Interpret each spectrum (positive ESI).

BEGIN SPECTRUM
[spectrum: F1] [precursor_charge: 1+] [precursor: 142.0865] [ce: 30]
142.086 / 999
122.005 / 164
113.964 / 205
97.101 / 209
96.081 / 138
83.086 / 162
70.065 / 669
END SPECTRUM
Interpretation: Composition C7H12NO2+; not identified further. Observed at 0.4 min.
Possible structures (probability): 1-(1-hydroxyethyl)pyrrolidine-2-carboxylic acid, CC(O)N1CCCC1C(=O)O as [M+H-H2O]+, p=0.13; CC1OC(=O)C2CCCN12 as [M+H]+, p=0.03; other, p=0.84
Annotated peaks: 70.065: C4H8N+ (loss of C3H4O2); 83.086: C6H11+ (loss of CHNO2); 96.081: C6H10N+ (loss of CH2O2); 142.086: C7H12NO2+ precursor

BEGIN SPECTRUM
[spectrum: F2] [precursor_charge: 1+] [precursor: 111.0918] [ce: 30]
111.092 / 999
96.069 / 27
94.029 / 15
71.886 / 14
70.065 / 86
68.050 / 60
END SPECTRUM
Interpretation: Composition C6H11N2+; not identified further. Observed at 0.3 min.
Annotated peaks: 68.050: C4H6N+ (loss of C2H5N); 70.065: C4H8N+ (loss of C2H3N); 111.092: C6H11N2+ precursor

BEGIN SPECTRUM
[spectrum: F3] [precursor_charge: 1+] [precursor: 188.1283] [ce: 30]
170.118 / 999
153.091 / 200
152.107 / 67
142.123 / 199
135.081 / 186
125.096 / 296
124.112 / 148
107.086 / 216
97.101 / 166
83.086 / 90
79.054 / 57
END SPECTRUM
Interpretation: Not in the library, but it fragments like Azelaic acid (O=C(O)CCCCCCCC(=O)O) offset by -0.9840 = +HN -O. That gives C9H17NO3 ([M+H]+). Likely change: O replaced by NH (such as acid to amide). The scaffold is a hypothesis. Observed at 0.5 min.
Annotated peaks: 79.054: C6H7+; 83.086: C6H11+; 97.101: C7H13+ (loss of C2H5NO3); 107.086: C8H11+ (loss of CH7NO3); 124.112: C8H14N+ (loss of CH2O2 + H2O); 125.096: C8H13O+ (loss of CH5NO2); 135.081: C9H11O+ (loss of 2 H2O + NH3); 142.123: C8H16NO+ (loss of CH2O2); 152.107: C9H14NO+ (loss of 2 H2O); 153.091: C9H13O2+ (loss of H2O + NH3); 170.118: C9H16NO2+ (loss of H2O)

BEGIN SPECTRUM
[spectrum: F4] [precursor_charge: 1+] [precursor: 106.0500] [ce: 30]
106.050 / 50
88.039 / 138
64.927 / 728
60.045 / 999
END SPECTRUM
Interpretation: Likely formula C3H7NO3 ([M+H]+, ion C3H8NO3+). Observed at 0.1 min.
Possible structures for C3H7NO3 [M+H]+ (probability): SERINE, NC(CO)C(=O)O, p=0.41; other, p=0.59
Annotated peaks: 60.045: C2H6NO+ (loss of CH2O2); 88.039: C3H6NO2+ (loss of H2O); 106.050: C3H8NO3+ precursor

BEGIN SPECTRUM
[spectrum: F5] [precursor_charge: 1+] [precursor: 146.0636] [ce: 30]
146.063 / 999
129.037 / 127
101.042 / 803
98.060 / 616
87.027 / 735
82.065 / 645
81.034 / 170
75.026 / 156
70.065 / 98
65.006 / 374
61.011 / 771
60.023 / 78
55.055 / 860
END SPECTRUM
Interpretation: Composition C6H12NOS+; not identified further. Class: Sulfoxides. Observed at 0.1 min.
Annotated peaks: 55.055: C4H7+ (loss of C2H5NOS); 61.011: C2H5S+ (loss of C4H7NO); 65.006: CH5OS+ (loss of C5H7N); 70.065: C4H8N+ (loss of C2H4OS); 75.026: C3H7S+ (loss of C3H5NO); 81.034: C5H5O+ (loss of CH7NS); 82.065: C5H8N+ (loss of CH4OS); 87.027: C4H7S+ (loss of C2H5NO); 98.060: C5H8NO+ (loss of CH4S); 101.042: C5H9S+ (loss of CH3NO); 129.037: C6H9OS+ (loss of NH3); 146.063: C6H12NOS+ precursor

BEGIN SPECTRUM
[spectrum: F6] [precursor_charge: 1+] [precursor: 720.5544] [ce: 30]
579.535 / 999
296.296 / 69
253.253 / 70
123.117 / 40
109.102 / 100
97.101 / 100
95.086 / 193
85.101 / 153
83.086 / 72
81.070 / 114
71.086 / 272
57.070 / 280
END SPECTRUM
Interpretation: phosphatidylethanolamine; PE 34:0; C39H78NO8P; [M+H]+. Only the total of carbons and double bonds is known. Observed at 0.8 min.
Annotated peaks: 57.070: C4H9+; 71.086: C5H11+; 81.070: C6H9+; 83.086: C6H11+; 85.101: C6H13+; 95.086: C7H11+; 97.101: C7H13+; 109.102: C8H13+; 123.117: C9H15+; 253.253: C17H33O+; 296.296: C19H38NO+; 579.535: C37H71O4+

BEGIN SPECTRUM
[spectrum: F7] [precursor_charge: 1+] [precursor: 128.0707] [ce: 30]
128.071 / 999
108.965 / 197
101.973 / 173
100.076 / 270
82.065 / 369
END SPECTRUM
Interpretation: Composition C6H10NO2+; not identified further. Observed at 0.2 min.
Possible structures for C6H9NO2 [M+H]+ (probability): 6-oxa-2-azabicyclo[3.2.1]octan-7-one, O=C1OC2CCNC1C2, p=0.06; 3,5-dimethyl-2,3-dihydro-1,4-oxazin-6-one, CC1=NC(C)COC1=O, p=0.04; other, p=0.90
Annotated peaks: 82.065: C5H8N+ (loss of CH2O2); 100.076: C5H10NO+ (loss of CO); 128.071: C6H10NO2+ precursor

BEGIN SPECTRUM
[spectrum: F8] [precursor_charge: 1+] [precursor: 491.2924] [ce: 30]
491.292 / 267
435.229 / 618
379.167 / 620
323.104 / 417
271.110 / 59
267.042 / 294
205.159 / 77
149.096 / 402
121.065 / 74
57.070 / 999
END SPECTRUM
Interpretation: Likely formula C28H43O5P ([M+H]+, ion C28H44O5P+). Observed at 0.8 min.
Annotated peaks: 57.070: C4H9+; 121.065: C8H9O+; 149.096: C10H13O+; 205.159: C14H21O+; 267.042: C12H12O5P+; 271.110: C13H20O4P+; 323.104: C16H20O5P+; 379.167: C20H28O5P+; 435.229: C24H36O5P+ (loss of C4H8); 491.292: C28H44O5P+ precursor

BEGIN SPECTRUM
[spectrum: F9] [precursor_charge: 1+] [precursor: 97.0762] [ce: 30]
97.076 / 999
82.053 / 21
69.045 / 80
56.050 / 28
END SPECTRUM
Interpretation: Composition C5H9N2+; not identified further. Observed at 0.8 min.
Annotated peaks: 56.050: C3H6N+ (loss of C2H3N); 69.045: C3H5N2+ (loss of C2H4); 97.076: C5H9N2+ precursor

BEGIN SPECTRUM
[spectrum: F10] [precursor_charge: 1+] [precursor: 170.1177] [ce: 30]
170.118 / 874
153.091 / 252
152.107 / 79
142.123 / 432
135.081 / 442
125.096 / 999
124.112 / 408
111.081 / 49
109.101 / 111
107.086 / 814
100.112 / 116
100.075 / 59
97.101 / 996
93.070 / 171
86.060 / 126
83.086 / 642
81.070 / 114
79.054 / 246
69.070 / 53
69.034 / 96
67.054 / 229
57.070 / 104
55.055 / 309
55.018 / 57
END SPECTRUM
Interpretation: Composition C9H16NO2+; not identified further. Observed at 0.3 min.
Annotated peaks: 55.018: C3H3O+; 55.055: C4H7+; 57.070: C4H9+; 67.054: C5H7+; 69.034: C4H5O+; 69.070: C5H9+; 79.054: C6H7+ (loss of C3H9NO2); 81.070: C6H9+ (loss of C3H7NO2); 83.086: C6H11+ (loss of C3H5NO2); 86.060: C4H8NO+ (loss of C5H8O); 93.070: C7H9+ (loss of C2H7NO2); 97.101: C7H13+ (loss of C2H3NO2); 100.075: C5H10NO+ (loss of C4H6O); 100.112: C6H14N+ (loss of C3H2O2); 107.086: C8H11+ (loss of CH5NO2); 109.101: C8H13+ (loss of CH3NO2); 111.081: C7H11O+ (loss of C2H5NO); 124.112: C8H14N+ (loss of CH2O2); 125.096: C8H13O+ (loss of CH3NO); 135.081: C9H11O+ (loss of H2O + NH3); 142.123: C8H16NO+ (loss of CO); 152.107: C9H14NO+ (loss of H2O); 153.091: C9H13O2+ (loss of NH3); 170.118: C9H16NO2+ precursor

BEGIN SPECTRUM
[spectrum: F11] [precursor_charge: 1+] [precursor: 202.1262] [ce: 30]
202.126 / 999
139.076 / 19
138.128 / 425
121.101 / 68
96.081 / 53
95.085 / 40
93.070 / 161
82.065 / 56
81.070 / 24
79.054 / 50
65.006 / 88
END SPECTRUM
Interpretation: Neutral formula C10H19NOS ([M+H]+); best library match 9-methanesulfinylnonanenitrile, SMILES CS(=O)CCCCCCCCC#N. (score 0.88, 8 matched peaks). Observed at 0.4 min.
Annotated peaks: 79.054: C6H7+; 81.070: C6H9+; 82.065: C5H8N+ (piece *CCCCC#N); 93.070: C7H9+; 95.085: C7H11+; 96.081: C6H10N+ (piece *CCCCCC#N); 121.101: C9H13+ (loss of CH7NOS); 138.128: C9H16N+ (piece *CCCCCCCCC#N); 202.126: C10H20NOS+ precursor

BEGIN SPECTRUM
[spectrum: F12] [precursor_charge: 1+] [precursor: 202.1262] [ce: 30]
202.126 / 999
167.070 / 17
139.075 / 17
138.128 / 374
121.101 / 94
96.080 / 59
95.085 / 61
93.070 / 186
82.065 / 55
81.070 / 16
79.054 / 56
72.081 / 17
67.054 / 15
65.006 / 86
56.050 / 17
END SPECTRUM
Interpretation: Putatively 9-methanesulfinylnonanenitrile (C10H19NOS, [M+H]+): CS(=O)CCCCCCCCC#N. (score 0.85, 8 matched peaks). Observed at 0.0 min.
Annotated peaks: 79.054: C6H7+; 81.070: C6H9+; 82.065: C5H8N+ (piece *CCCCC#N); 93.070: C7H9+; 95.085: C7H11+; 96.080: C6H10N+ (piece *CCCCCC#N); 121.101: C9H13+ (loss of CH7NOS); 138.128: C9H16N+ (piece *CCCCCCCCC#N); 202.126: C10H20NOS+ precursor

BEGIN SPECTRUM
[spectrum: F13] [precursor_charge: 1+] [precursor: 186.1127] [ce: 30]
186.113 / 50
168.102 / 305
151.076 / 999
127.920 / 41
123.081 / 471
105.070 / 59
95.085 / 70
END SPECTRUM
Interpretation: Composition C9H16NO3+; not identified further. Observed at 0.2 min.
Annotated peaks: 95.085: C7H11+ (loss of C2H5NO3); 105.070: C8H9+ (loss of CH7NO3); 123.081: C8H11O+ (loss of CH5NO2); 151.076: C9H11O2+ (loss of H2O + NH3); 168.102: C9H14NO2+ (loss of H2O); 186.113: C9H16NO3+ precursor

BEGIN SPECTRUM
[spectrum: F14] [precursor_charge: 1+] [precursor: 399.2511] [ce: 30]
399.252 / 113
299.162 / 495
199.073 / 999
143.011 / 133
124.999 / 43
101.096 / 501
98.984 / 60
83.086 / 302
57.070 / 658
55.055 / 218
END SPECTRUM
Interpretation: Best structure, with high confidence: Tri(butoxyethyl)phosphate, CCCCOCCOP(=O)(OCCOCCCC)OCCOCCCC (C18H39O7P, [M+H]+). Observed at 0.9 min.
Possible structures for C18H39O7P [M+H]+ (probability): Tri(butoxyethyl)phosphate, CCCCOCCOP(=O)(OCCOCCCC)OCCOCCCC, p=0.97; other, p=0.03
Annotated peaks: 55.055: C4H7+; 57.070: C4H9+ (piece *CCCC); 83.086: C6H11+; 98.984: H4O4P+; 101.096: C6H13O+ (piece *CCOCCCC); 124.999: C2H6O4P+; 143.011: C2H8O5P+; 199.073: C6H16O5P+; 299.162: C12H28O6P+ (piece *OP(=O)(OCCOCCCC)OCCOCCCC); 399.252: C18H40O7P+ precursor

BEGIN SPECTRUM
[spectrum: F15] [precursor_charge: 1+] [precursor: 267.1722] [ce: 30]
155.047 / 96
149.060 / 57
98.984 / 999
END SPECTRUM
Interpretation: Best structure, with high confidence: Tributyl phosphate, CCCCOP(=O)(OCCCC)OCCCC (C12H27O4P, [M+H]+). Observed at 0.9 min.
Possible structures for C12H27O4P [M+H]+ (probability): Tributyl phosphate, CCCCOP(=O)(OCCCC)OCCCC, p=0.91; other, p=0.09
Annotated peaks: 98.984: H4O4P+; 155.047: C4H12O4P+

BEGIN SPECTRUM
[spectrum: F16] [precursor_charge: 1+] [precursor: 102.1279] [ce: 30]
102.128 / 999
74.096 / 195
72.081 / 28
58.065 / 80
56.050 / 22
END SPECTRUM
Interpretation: Likely formula C6H15N ([M+H]+, ion C6H16N+). Class: Organonitrogen compounds. Observed at 0.3 min.
Possible structures for C6H15N [M+H]+ (probability): Triethylamine, CCN(CC)CC, p=0.45; other, p=0.55
Annotated peaks: 58.065: C3H8N+ (loss of C3H8); 72.081: C4H10N+ (loss of C2H6); 74.096: C4H12N+ (loss of C2H4); 102.128: C6H16N+ precursor

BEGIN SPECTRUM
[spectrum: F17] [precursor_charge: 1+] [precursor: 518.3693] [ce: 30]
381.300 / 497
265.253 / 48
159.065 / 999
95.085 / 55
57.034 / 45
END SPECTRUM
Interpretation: Composition C27H52NO8+; not identified further. Observed at 0.9 min.
Annotated peaks: 57.034: C3H5O+; 95.085: C7H11+; 159.065: C7H11O4+; 265.253: C18H33O+; 381.300: C23H41O4+

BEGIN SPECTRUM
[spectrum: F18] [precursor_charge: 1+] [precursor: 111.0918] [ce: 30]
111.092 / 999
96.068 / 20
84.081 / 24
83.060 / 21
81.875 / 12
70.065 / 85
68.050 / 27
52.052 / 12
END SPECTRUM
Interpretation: Composition C6H11N2+; not identified further. Observed at 0.8 min.
Annotated peaks: 68.050: C4H6N+ (loss of C2H5N); 70.065: C4H8N+ (loss of C2H3N); 83.060: C4H7N2+ (loss of C2H4); 84.081: C5H10N+ (loss of HCN); 111.092: C6H11N2+ precursor

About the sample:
Source: Arabidopsis thaliana
Mass spectrometer: Thermo Q Exactive HF hybrid Orbitrap
Run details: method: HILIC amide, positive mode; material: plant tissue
Title: Arabidopsis Nit1 knockout metabolomics
Accession: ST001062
